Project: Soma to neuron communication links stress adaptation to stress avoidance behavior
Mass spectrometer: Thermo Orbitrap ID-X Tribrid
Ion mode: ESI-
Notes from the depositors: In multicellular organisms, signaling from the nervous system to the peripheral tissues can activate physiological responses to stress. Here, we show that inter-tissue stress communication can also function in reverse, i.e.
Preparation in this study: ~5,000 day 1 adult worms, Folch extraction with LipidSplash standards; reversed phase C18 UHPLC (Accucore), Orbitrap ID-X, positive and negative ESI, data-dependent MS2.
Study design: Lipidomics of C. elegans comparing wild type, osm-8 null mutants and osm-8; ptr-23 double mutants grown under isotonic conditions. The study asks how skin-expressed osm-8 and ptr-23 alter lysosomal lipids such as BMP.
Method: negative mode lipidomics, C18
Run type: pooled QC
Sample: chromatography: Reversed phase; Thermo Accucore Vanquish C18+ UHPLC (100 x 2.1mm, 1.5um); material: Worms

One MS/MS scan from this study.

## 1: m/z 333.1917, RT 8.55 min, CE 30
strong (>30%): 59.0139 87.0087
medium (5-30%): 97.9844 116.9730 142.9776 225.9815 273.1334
The ion is C16H29O7-. Estimated probability 0.94.
Peak assignments: 59.0139 C2H3O2-; 87.0087 C3H3O3-; 273.1334 C13H21O6-
